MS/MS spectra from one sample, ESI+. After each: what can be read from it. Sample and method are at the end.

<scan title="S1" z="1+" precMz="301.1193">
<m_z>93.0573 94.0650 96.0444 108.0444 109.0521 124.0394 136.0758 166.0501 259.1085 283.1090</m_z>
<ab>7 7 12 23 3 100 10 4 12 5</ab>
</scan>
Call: C16H17N2O4+; most likely C16H16N2O4 as [M+H]+. No structure assigned. (p = 0.98). It comes off at 3.9 min.
Candidates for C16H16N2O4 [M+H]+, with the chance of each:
0.17 N-[4-(5-acetamido-2-hydroxyphenoxy)phenyl]acetamide, CC(=O)Nc1ccc(Oc2cc(NC(C)=O)ccc2O)cc1
0.13 N-[4-(4-acetamido-2-hydroxyphenoxy)phenyl]acetamide, CC(=O)Nc1ccc(Oc2ccc(NC(C)=O)cc2O)cc1
0.03 CC(=O)Nc1ccc(Oc2ccc(NC(C)=O)c(O)c2)cc1 (in silico)
0.67 not listed
Annotated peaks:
94.0650 C6H8N+
96.0444 C5H6NO+
108.0444 C6H6NO+
124.0394 C6H6NO2+
136.0758 C8H10NO+
166.0501 C8H8NO3+
259.1085 C14H15N2O3+ (C2H2O lost)
283.1090 C16H15N2O3+ (H2O lost)

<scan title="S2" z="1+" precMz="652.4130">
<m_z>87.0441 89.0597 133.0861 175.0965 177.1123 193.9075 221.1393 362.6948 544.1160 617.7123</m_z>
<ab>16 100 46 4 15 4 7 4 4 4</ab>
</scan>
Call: [M+NH4]+ of C28H58O15. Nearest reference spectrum HO-PEG14-OH, OCCOCCOCCOCCOCCOCCOCCOCCOCCOCCOCCOCCOCCOCCO; the fit is partial, so an isomer is as likely. It comes off at 4.4 min.
Annotated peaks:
87.0441 C4H7O2+
89.0597 C4H9O2+
175.0965 C8H15O4+
221.1393 C10H21O5+

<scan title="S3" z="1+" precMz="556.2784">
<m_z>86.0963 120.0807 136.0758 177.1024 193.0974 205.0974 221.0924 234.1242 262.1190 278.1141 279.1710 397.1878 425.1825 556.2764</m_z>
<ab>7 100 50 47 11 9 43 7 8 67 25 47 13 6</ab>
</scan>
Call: C28H37N5O7, seen as [M+H]+. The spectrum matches Leu-enkephalin, N(C(=O)C(Cc1ccccc1)NC(=O)CNC(=O)CNC(=O)C(N)Cc1ccc(O)cc1)C(CC(C)C)C(=O)O (MSI level 2). Isomers are not excluded. It comes off at 4.8 min.
Annotated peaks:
86.0963 C5H12N+
120.0807 C8H10N+
136.0758 C8H10NO+
193.0974 C10H13N2O2+
205.0974 C11H13N2O2+
221.0924 C11H13N2O3+
234.1242 C12H16N3O2+
262.1190 C13H16N3O3+
278.1141 C13H16N3O4+
279.1710 C15H23N2O3+
397.1878 C21H25N4O4+
425.1825 C22H25N4O5+
556.2764 C28H38N5O7+ (precursor)

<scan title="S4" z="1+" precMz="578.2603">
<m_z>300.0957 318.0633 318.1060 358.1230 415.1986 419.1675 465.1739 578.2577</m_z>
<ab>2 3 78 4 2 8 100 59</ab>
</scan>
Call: [M+Na]+ of C28H37N5O7: Leu-enkephalin, CC(C)CC(NC(=O)C(Cc1ccccc1)NC(=O)CNC(=O)CNC(=O)C(N)Cc1ccc(O)cc1)C(=O)O, or an isomer much like it. Class: Polypeptides. This ion alone may not settle the call. (p = 0.93). It comes off at 4.8 min.
Annotated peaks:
419.1675 C21H24N4NaO4+
465.1739 C22H26N4NaO6+
578.2577 C28H37N5NaO7+ (precursor)

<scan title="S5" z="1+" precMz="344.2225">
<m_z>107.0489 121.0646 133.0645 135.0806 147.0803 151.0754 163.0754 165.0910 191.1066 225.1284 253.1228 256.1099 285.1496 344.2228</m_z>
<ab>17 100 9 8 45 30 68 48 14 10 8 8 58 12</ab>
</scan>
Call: Best ion formula, uncertain: C21H30NO3+. (p = 0.64). It comes off at 4.9 min.
Annotated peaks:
107.0489 C7H7O+
121.0646 C8H9O+
133.0645 C9H9O+
135.0806 C9H11O+
147.0803 C10H11O+
151.0754 C9H11O2+
163.0754 C10H11O2+
165.0910 C10H13O2+
191.1066 C12H15O2+
225.1284 C16H17O+
285.1496 C18H21O3+ (C3H9N lost)
344.2228 C21H30NO3+ (precursor)

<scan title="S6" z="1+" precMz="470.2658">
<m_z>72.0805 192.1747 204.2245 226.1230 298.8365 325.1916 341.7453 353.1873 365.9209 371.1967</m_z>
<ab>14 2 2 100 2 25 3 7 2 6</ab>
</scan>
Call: C26H36N3O5+; most likely C26H35N3O5 as [M+H]+. No structure assigned. Class: Polypeptides. (p = 0.98). It comes off at 5.4 min.
Annotated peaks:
72.0805 C4H10N+
226.1230 C15H16NO+
325.1916 C20H25N2O2+
353.1873 C21H25N2O3+
371.1967 C21H27N2O4+ (C5H9NO lost)

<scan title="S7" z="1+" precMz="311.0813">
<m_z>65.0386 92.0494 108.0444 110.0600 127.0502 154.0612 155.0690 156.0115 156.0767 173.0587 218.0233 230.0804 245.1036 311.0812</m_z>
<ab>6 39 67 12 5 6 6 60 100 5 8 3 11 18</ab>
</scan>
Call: Neutral formula C12H14N4O4S ([M+H]+); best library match Sulfadimethoxine, SMILES c1cc(N)ccc1S(=O)(=O)Nc1cc(OC)nc(OC)n1. Ambiguous: Sulfadoxine (COc1ncnc(NS(=O)(=O)c2ccc(N)cc2)c1OC) fits too. It comes off at 5.7 min.
Annotated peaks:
65.0386 C5H5+
92.0494 C6H6N+
108.0444 C6H6NO+
110.0600 C6H8NO+
127.0502 C5H7N2O2+
154.0612 C6H8N3O2+
156.0115 C6H6NO2S+
156.0767 C6H10N3O2+
218.0233 C6H8N3O4S+ (C6H7N lost)
245.1036 C12H13N4O2+ (H2O2S lost)
311.0812 C12H15N4O4S+ (precursor)

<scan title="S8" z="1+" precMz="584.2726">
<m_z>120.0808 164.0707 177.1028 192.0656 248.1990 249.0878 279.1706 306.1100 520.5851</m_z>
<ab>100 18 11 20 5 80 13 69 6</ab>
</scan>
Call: C29H38N5O8+; most likely C29H37N5O8 as [M+H]+. No structure assigned. (p = 0.99). It comes off at 5.8 min.
Candidates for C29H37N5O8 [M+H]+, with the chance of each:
0.10 CC(C)CC(NC(=O)C(Cc1ccccc1)NC(=O)CNC(=O)CNC(=O)C(Cc1ccc(O)cc1)NC=O)C(=O)O (in silico)
0.90 not listed
Annotated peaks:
120.0808 C8H10N+
164.0707 C9H10NO2+
192.0656 C10H10NO3+
249.0878 C12H13N2O4+
279.1706 C15H23N2O3+

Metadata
Mass spectrometer: Orbitrap ID-X
Study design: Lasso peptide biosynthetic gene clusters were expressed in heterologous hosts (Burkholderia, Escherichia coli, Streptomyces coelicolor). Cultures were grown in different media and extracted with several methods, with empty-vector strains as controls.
Method: Orbitrap ID-X LC-MS/MS
Run type: standard
Title: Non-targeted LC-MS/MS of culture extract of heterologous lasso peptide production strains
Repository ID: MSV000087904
